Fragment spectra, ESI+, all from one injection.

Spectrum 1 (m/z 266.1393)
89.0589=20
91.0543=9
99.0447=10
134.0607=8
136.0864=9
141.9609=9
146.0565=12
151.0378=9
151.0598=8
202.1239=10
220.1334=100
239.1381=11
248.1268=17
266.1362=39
Ion formula C14H20NO4+; adduct and structure open. Estimated probability 0.95. Elutes at 139 s.
Peaks: 91.0543 C7H7+; 99.0447 C5H7O2+; 134.0607 C8H8NO+; 220.1334 C13H18NO2+; 248.1268 C14H18NO3+; 266.1362 precursor

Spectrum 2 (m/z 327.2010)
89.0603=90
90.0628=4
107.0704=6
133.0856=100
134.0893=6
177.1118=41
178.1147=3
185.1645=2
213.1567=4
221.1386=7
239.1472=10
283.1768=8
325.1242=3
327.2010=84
Ion formula C14H31O8+; adduct and structure open. Estimated probability 1.00. Elutes at 141 s.
Peaks: 89.0603 C4H9O2+; 107.0704 C4H11O3+; 133.0856 C6H13O3+; 177.1118 C8H17O4+; 221.1386 C10H21O5+; 239.1472 C10H23O6+

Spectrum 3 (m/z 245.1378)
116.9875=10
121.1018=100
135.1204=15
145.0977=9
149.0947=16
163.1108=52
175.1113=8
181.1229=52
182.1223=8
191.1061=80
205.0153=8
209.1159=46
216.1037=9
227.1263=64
Likely formula C12H20O5 ([M+H]+, ion C12H21O5+). Estimated probability 0.95. Elutes at 161 s.
Peaks: 121.1018 C9H13+; 163.1108 C11H15O+; 181.1229 C11H17O2+; 191.1061 C12H15O2+; 209.1159 C12H17O3+; 227.1263 C12H19O4+

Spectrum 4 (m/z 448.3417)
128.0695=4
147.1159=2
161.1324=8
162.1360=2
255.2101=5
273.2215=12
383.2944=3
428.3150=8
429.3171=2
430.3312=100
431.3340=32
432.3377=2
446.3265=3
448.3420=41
Ion formula C27H46NO4+; adduct and structure open. Class: Steroids and steroid derivatives. Estimated probability 1.00. Elutes at 228 s.
Peaks: 161.1324 C12H17+; 255.2101 C19H27+; 273.2215 C19H29O+; 430.3312 C27H44NO3+; 448.3420 precursor

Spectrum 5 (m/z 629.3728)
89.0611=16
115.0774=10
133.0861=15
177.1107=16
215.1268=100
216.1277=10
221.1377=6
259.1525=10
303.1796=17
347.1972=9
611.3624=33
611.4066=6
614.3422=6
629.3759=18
Likely formula C29H56O14 ([M+H]+, ion C29H57O14+). Estimated probability 0.93. Elutes at 236 s.
Possible structures for C29H56O14 [M+H]+ (probability): O=C(O)CCCCCCCC(=O)OCCOCCOCCOCCOCCOCCOCCOCCOCCOCCO (in silico): 0.20; other: 0.80
Peaks: 133.0861 C6H13O3+; 215.1268 C11H19O4+; 221.1377 C10H21O5+; 259.1525 C13H23O5+; 303.1796 C15H27O6+; 611.3624 C29H55O13+; 629.3759 precursor

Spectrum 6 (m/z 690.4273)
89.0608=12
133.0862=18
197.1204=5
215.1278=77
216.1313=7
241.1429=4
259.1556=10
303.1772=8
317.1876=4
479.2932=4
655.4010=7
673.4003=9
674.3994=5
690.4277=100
Likely formula C31H60O15 ([M+NH4]+, ion C31H64NO15+). Estimated probability 0.92. Elutes at 239 s.
Possible structures for C31H60O15 [M+NH4]+ (probability): O=C(O)CCCCCCCC(=O)OCCOCCOCCOCCOCCOCCOCCOCCOCCOCCOCCO (in silico): 0.19; other: 0.81
Peaks: 133.0862 C6H13O3+; 215.1278 C11H19O4+; 241.1429 C13H21O4+; 259.1556 C16H21NO2+•; 673.4003 C31H61O15+; 674.3994 C30H60NO15+; 690.4277 precursor

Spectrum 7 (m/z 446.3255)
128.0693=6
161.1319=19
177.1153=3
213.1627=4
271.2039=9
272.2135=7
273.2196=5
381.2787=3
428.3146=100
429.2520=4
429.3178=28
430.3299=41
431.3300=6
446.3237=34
Ion formula C27H44NO4+; adduct and structure open. Class: Steroids and steroid derivatives. Estimated probability 0.99. Elutes at 241 s.
Peaks: 161.1319 C12H17+; 213.1627 C16H21+; 271.2039 C19H27O+; 273.2196 C19H29O+; 428.3146 C27H42NO3+; 446.3237 precursor

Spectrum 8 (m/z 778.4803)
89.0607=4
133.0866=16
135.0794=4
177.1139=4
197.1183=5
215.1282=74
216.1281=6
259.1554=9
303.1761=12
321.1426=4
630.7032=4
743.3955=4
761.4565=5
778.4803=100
Likely formula C35H68O17 ([M+NH4]+, ion C35H72NO17+). Estimated probability 0.91. Elutes at 243 s.
Possible structures for C35H68O17 [M+NH4]+ (probability): O=C(O)CCCCCCCC(=O)OCCOCCOCCOCCOCCOCCOCCOCCOCCOCCOCCOCCOCCO (in silico): 0.20; other: 0.80
Peaks: 133.0866 C6H13O3+; 135.0794 C9H11O+; 215.1282 C11H19O4+; 259.1554 C13H23O5+; 761.4565 C35H69O17+; 778.4803 precursor

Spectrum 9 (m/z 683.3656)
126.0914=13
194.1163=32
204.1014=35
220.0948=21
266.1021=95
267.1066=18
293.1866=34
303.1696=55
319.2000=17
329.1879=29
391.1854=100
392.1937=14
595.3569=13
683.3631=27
No annotation. Elutes at 245 s.

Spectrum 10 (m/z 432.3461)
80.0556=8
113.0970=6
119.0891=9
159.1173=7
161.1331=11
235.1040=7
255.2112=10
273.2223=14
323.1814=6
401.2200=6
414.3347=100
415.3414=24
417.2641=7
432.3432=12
Ion formula C27H46NO3+; adduct and structure open. Estimated probability 0.96. Elutes at 249 s.
Peaks: 113.0970 C7H13O+; 159.1173 C12H15+; 161.1331 C12H17+; 255.2112 C19H27+; 273.2223 C19H29O+; 414.3347 C27H44NO2+; 432.3432 precursor

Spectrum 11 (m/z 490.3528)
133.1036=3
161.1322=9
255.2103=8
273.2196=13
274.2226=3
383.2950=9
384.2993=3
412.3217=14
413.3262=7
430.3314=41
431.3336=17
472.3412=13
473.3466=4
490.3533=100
Likely formula C29H47NO5 ([M+H]+, ion C29H48NO5+). Estimated probability 0.93. Elutes at 255 s.
Possible structures for C29H47NO5 [M+H]+ (probability): CC(=O)OC1CC(CO)CNC12OC1CC3C4CCC5CC(O)CCC5(C)C4CCC3(C)C1C2C (in silico): 0.15; CC(=O)OC1CCC2(C)C(CCC3C2CCC2(C)C3CC3OC4(NCC(CO)CC4O)C(C)C32)C1 (in silico): 0.03; other: 0.82
Peaks: 161.1322 C12H17+; 255.2103 C19H27+; 273.2196 C19H29O+; 383.2950 C26H39O2+; 412.3217 C27H42NO2+; 430.3314 C27H44NO3+; 472.3412 C29H46NO4+; 490.3533 precursor

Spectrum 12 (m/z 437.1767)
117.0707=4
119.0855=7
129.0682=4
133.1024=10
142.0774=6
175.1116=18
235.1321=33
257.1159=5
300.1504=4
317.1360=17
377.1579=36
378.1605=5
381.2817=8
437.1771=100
Likely formula C20H30O9 ([M+Na]+, ion C20H30NaO9+). Estimated probability 0.94. Elutes at 256 s.
Possible structures for C20H30O9 [M+Na]+ (probability): C=C(CCOC(C)=O)CC1CC(OC(C)=O)C(OC(C)=O)C(CCOC(C)=O)O1: 0.11; CC(=O)OC(C)CC(CC(CC1CC2CC(CC(=O)O2)O1)OC(C)=O)OC(C)=O (in silico): 0.09; CC(=O)OC(C)CC(CC(CC1CC(OC(C)=O)C=CO1)OC(C)=O)OC(C)=O (in silico): 0.05; C=CC(CC(COC(C)=O)OC(C)=O)OC(C=C)CC(COC(C)=O)OC(C)=O: 0.04; other: 0.71
Peaks: 117.0707 C9H9+; 119.0855 C9H11+; 142.0774 C11H10+•; 175.1116 C12H15O+; 235.1321 C14H19O3+; 257.1159 C14H18NaO3+; 317.1360 C16H22NaO5+; 377.1579 C18H26NaO7+; 437.1771 precursor

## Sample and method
Sample origin: Homo sapiens
Instrument: maXis impact HD
Sample: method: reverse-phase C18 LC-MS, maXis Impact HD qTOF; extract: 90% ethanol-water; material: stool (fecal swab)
Study: American Gut Phase 1 - Metabolomics
